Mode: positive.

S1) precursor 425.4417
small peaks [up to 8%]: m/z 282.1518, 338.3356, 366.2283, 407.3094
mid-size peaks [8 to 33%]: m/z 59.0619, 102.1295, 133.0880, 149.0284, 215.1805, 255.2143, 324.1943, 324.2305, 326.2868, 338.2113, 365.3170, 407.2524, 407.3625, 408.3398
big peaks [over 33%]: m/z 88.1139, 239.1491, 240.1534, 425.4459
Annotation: No confident match or formula. Observed at 4.2 min.

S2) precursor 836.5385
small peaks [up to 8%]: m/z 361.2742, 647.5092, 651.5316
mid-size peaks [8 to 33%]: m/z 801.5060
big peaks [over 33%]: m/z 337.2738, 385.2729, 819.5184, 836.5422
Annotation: Ion C46H79NO10P+, likely [M+NH4]+ of C46H75O10P; structure open. Observed at 4.5 min.
Peak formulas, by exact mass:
- 337.2738: C21H37O3+
- 361.2742: C23H37O3+
- 801.5060: C46H74O9P+
- 819.5184: C46H76O10P+
- 836.5422: C46H79NO10P+ (precursor)

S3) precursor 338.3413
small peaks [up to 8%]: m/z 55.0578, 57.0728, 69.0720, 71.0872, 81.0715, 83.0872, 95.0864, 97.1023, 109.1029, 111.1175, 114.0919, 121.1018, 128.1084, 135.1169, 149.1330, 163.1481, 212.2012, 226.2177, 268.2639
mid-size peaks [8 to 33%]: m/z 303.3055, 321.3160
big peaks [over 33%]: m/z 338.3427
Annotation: Ion formula C22H44NO+; adduct and structure open. Class: Fatty Acyls. Observed at 4.5 min.
Peak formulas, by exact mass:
- 95.0864: C7H11+
- 97.1023: C7H13+
- 111.1175: C8H15+
- 114.0919: C6H12NO+
- 121.1018: C9H13+
- 135.1169: C10H15+
- 149.1330: C11H17+
- 163.1481: C12H19+
- 212.2012: C13H26NO+
- 226.2177: C14H28NO+
- 268.2639: C17H34NO+
- 303.3055: C22H39+
- 321.3160: C22H41O+
- 338.3427: C22H44NO+ (precursor)

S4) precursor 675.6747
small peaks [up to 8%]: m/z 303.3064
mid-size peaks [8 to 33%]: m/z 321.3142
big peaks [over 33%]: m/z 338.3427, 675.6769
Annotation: Ion formula C44H87N2O2+; adduct and structure open. Class: Fatty Acyls. Observed at 4.5 min.
Peak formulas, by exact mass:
- 303.3064: C22H39+
- 321.3142: C22H41O+
- 338.3427: C22H44NO+
- 675.6769: C44H87N2O2+ (precursor)

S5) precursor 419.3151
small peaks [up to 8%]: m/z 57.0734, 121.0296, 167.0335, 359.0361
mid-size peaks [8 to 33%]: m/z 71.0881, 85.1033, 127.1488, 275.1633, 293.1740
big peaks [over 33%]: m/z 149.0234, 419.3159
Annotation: Ion formula C26H43O4+; adduct and structure open. Observed at 4.7 min.
Peak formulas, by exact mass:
- 121.0296: C7H5O2+
- 127.1488: C9H19+
- 149.0234: C8H5O3+
- 167.0335: C8H7O4+
- 275.1633: C17H23O3+
- 293.1740: C17H25O4+
- 419.3159: C26H43O4+ (precursor)

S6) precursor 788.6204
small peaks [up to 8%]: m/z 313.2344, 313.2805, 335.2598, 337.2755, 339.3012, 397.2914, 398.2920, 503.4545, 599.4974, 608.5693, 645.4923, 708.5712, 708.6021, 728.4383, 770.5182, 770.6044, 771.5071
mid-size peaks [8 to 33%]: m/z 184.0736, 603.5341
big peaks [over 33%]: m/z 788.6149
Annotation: Lipid: PC 36:1 (C44H86NO8P, [M+H]+). Sum composition; the individual chains are not resolved. Observed at 4.9 min.
Peak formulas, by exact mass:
- 184.0736: C5H15NO4P+
- 397.2914: C30H37+
- 603.5341: C39H71O4+
- 708.5712: C42H79NO5P+
- 770.6044: C44H85NO7P+
- 788.6149: C44H87NO8P+ (precursor)

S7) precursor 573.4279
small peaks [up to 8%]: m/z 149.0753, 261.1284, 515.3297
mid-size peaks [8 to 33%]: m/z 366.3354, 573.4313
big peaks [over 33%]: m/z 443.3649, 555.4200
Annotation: Ion C31H61N2O5S+, likely [M+H]+ of C31H60N2O5S; structure open. Observed at 4.9 min.
Peak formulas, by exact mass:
- 149.0753: C5H13N2OS+
- 366.3354: C23H44NO2+
- 555.4200: C31H59N2O4S+
- 573.4313: C31H61N2O5S+ (precursor)
Structure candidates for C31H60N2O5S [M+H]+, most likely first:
- CCCCCCCCCCCCCCCCCCCC(=O)SCCNC(=O)CCNC(=O)C(O)C(C)(C)CO (in silico) 0.21
- not listed 0.79

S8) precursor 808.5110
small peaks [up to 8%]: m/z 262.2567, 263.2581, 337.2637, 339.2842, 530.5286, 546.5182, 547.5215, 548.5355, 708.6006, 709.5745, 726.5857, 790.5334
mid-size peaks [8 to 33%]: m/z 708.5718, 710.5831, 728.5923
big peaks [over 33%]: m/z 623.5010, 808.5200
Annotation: PS 38:6, C44H74NO10P, [M+H]+; phosphatidylserine by its class-specific fragments. Observed at 5.0 min.

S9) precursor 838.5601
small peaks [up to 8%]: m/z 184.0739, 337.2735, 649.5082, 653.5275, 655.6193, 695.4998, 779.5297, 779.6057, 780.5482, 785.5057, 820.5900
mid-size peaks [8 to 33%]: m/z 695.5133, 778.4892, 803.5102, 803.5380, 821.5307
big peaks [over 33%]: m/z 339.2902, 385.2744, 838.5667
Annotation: Ion formula probably C46H81NO10P+. Observed at 5.0 min.
Peak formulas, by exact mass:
- 339.2902: C21H39O3+
- 695.4998: C40H72O7P+
- 821.5307: C46H78O10P+
- 838.5667: C46H81NO10P+ (precursor)

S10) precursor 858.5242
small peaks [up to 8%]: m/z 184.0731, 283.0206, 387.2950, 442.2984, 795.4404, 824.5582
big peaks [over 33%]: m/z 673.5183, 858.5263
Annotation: PS 42:9, C48H76NO10P, [M+H]+; phosphatidylserine by its class-specific fragments. Only the total of carbons and double bonds is known. Observed at 5.0 min.
Peak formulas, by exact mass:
- 442.2984: C27H40NO4+
- 858.5263: C48H77NO10P+ (precursor)

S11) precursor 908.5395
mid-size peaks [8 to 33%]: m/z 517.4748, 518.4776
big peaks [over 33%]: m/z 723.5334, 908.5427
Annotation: Lipid: PS 46:12 (C52H78NO10P, [M+H]+). Only the total of carbons and double bonds is known. Observed at 5.0 min.
Peak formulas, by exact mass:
- 518.4776: C30H64NO5+
- 908.5427: C52H79NO10P+ (precursor)

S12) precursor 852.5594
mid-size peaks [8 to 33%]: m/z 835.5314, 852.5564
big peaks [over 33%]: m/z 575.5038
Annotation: Ion C43H83NO13P+, likely [M+NH4]+ of C43H79O13P; structure open. Observed at 5.1 min.
Peak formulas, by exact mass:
- 575.5038: C37H67O4+
- 835.5314: C43H80O13P+
- 852.5564: C43H83NO13P+ (precursor)

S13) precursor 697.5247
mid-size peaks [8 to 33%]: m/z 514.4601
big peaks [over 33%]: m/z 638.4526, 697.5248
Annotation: [M+Na]+ of SM 32:1;O2, C37H75N2O6P. Observed at 5.2 min.
Peak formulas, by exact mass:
- 638.4526: C34H66NNaO6P+
- 697.5248: C37H75N2NaO6P+ (precursor)

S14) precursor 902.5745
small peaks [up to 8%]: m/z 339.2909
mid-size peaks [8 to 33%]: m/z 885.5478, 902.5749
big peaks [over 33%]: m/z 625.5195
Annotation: Ion C47H85NO13P+, likely [M+NH4]+ of C47H81O13P; structure open. Observed at 5.2 min.
Peak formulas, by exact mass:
- 339.2909: C21H39O3+
- 885.5478: C47H82O13P+
- 902.5749: C47H85NO13P+ (precursor)

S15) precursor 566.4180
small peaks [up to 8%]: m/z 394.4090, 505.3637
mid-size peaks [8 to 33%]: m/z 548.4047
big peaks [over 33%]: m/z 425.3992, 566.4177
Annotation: lysophosphatidylethanolamine; LPE 24:0; C29H60NO7P; [M+H]+. Observed at 5.2 min.
Peak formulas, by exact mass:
- 425.3992: C27H53O3+
- 505.3637: C27H54O6P+
- 548.4047: C29H59NO6P+
- 566.4177: C29H61NO7P+ (precursor)

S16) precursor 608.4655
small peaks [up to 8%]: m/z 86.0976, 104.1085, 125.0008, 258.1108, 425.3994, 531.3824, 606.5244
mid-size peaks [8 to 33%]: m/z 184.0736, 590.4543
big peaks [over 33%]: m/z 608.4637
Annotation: Lipid: LPC 24:0 (C32H66NO7P, [M+H]+). The spectrum gives chain length, not branching or attachment site. Observed at 5.2 min.
Peak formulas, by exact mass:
- 125.0008: C2H6O4P+
- 184.0736: C5H15NO4P+
- 258.1108: C8H21NO6P+
- 425.3994: C27H53O3+
- 590.4543: C32H65NO6P+
- 608.4637: C32H67NO7P+ (precursor)

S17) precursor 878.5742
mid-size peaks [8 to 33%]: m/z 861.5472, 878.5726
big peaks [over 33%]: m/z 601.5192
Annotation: Ion C45H85NO13P+, likely [M+NH4]+ of C45H81O13P; structure open. Observed at 5.3 min.
Peak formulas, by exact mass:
- 601.5192: C39H69O4+
- 861.5472: C45H82O13P+
- 878.5726: C45H85NO13P+ (precursor)

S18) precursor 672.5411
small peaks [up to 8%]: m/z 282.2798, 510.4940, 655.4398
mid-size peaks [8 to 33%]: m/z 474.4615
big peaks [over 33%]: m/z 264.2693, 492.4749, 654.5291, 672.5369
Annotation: Lipid: HexCer 18:1;O2/14:0 (C38H73NO8, [M+H]+). Double-bond positions are not determined. Observed at 5.3 min.
Peak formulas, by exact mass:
- 264.2693: C18H34N+
- 282.2798: C18H36NO+
- 654.5291: C38H72NO7+
- 672.5369: C38H74NO8+ (precursor)

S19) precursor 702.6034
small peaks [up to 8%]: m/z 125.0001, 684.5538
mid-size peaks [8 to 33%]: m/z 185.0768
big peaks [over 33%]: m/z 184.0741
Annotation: No annotation. Observed at 5.4 min.

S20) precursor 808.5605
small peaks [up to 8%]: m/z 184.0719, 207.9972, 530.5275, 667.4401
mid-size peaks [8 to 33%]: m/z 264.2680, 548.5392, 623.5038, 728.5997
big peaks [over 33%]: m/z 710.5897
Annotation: Ion C42H82NO11S+, likely [M+H]+ of C42H81NO11S; structure open. Observed at 5.5 min.
Peak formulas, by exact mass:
- 264.2680: C18H34N+
- 530.5275: C36H68NO+
- 548.5392: C36H70NO2+
- 710.5897: C42H80NO7+
- 728.5997: C42H82NO8+
Structure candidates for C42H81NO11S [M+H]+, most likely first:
- CCCCCCCCCCCCCC=CC(O)C(COC1OC(CO)C(OS(=O)(=O)O)C(O)C1O)NC(=O)CCCCCCCCCCCCCCCCC 0.23
- CCCCCC=CC(O)C(COC1OC(CO)C(O)C(OSOOO)C1O)NC(=O)CCCCCCCCCCCCCCCCCCCCCCCCC 0.04
- not listed 0.73

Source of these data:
Species: Mus musculus
Genotype: db/m
Material: sciatic nerve
Enos background: +/+
Health: control
Dataset: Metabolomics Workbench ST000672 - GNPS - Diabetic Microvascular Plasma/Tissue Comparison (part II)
